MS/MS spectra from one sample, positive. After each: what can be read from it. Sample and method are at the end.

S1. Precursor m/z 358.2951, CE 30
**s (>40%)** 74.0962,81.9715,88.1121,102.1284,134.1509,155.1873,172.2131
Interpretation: Composition C20H40NO4+; not identified further. tR 1748 s.
Annotated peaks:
m/z 74.0962 C4H12N+
m/z 88.1121 C5H14N+
m/z 102.1284 C6H16N+

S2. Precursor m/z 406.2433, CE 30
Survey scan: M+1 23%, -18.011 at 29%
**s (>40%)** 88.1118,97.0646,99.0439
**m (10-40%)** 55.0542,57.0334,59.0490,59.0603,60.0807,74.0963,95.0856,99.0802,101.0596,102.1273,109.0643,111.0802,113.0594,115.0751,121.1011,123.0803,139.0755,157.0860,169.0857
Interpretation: Composition C19H36NO8+; not identified further. tR 1627 s.
Annotated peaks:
m/z 55.0542 C4H7+
m/z 57.0334 C3H5O+
m/z 59.0490 C3H7O+
m/z 95.0856 C7H11+
m/z 97.0646 C6H9O+
m/z 99.0439 C5H7O2+
m/z 99.0802 C6H11O+
m/z 101.0596 C5H9O2+
m/z 109.0643 C7H9O+
m/z 111.0802 C7H11O+
m/z 113.0594 C6H9O2+
m/z 115.0751 C6H11O2+
m/z 121.1011 C9H13+
m/z 123.0803 C8H11O+
m/z 139.0755 C8H11O2+
m/z 157.0860 C8H13O3+
m/z 169.0857 C9H13O3+

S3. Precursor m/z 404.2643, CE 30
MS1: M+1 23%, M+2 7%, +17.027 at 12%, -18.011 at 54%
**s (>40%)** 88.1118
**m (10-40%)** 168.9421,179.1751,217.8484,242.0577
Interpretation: Not annotated. tR 1579 s.

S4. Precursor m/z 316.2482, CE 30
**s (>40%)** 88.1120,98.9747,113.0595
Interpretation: Composition C17H34NO4+; not identified further. tR 1748 s.
Annotated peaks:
m/z 88.1120 C5H14N+
m/z 113.0595 C6H9O2+

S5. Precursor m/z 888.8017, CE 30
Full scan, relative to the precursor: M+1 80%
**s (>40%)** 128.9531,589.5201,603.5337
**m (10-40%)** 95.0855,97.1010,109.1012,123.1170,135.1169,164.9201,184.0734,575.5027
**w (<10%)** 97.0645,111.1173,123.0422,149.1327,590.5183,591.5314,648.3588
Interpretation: [M+NH4]+ of TG 53:3, C56H102O6 (rule-based lipid annotation). tR 1587 s.
Annotated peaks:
m/z 95.0855 C7H11+
m/z 97.0645 C6H9O+
m/z 97.1010 C7H13+
m/z 109.1012 C8H13+
m/z 111.1173 C8H15+
m/z 123.1170 C9H15+
m/z 135.1169 C10H15+
m/z 149.1327 C11H17+
m/z 575.5027 C37H67O4+
m/z 603.5337 C39H71O4+

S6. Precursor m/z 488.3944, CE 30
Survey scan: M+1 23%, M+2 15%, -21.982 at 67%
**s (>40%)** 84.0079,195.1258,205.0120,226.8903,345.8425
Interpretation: Unassigned. tR 1559 s.

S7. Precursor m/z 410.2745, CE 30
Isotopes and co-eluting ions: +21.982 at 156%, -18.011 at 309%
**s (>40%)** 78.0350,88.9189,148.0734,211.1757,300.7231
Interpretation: Not annotated. tR 1681 s.

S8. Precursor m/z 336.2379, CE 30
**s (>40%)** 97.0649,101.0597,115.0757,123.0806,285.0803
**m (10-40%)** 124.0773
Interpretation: Composition C16H34NO6+; not identified further. tR 1642 s.
Annotated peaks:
m/z 97.0649 C6H9O+
m/z 101.0597 C5H9O2+
m/z 115.0757 C6H11O2+
m/z 123.0806 C8H11O+

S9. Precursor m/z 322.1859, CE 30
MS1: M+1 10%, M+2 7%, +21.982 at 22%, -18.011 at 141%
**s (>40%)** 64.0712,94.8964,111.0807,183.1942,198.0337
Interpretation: No annotation. tR 1668 s.

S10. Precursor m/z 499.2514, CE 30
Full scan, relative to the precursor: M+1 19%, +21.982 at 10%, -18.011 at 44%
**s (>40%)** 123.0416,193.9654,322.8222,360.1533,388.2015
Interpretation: Unknown. tR 1582 s.

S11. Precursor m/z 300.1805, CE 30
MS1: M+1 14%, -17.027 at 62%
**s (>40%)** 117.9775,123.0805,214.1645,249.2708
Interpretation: Composition C15H26NO5+; not identified further. tR 1733 s.
Annotated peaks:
m/z 117.9775 C2NO5+
m/z 123.0805 C8H11O+

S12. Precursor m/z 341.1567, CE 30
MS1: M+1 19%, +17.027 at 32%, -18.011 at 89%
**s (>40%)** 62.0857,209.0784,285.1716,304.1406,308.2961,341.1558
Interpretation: No annotation. tR 1606 s.

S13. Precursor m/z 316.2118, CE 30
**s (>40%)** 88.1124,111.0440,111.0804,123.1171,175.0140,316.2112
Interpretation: Composition C16H30NO5+; not identified further. tR 1645 s.
Annotated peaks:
m/z 88.1124 C5H14N+
m/z 111.0440 C6H7O2+
m/z 111.0804 C7H11O+
m/z 123.1171 C9H15+
m/z 316.2112 C16H30NO5+ (precursor)

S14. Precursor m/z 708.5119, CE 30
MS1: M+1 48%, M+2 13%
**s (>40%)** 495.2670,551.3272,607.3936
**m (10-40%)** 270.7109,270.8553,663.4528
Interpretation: Unassigned. tR 1546 s.

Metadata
Source: Caenorhabditis elegans
MS platform: Thermo Orbitrap ID-X Tribrid
Time: day 1 adult
Medium: NGM plates with OP50, 51 mM NaCl
Material: whole worms (day 1 adults)
Method: positive mode lipidomics, C18
Genotype: osm-8(dr170) mutant
Sample metadata: sample source: C.Elegans tissue
Title: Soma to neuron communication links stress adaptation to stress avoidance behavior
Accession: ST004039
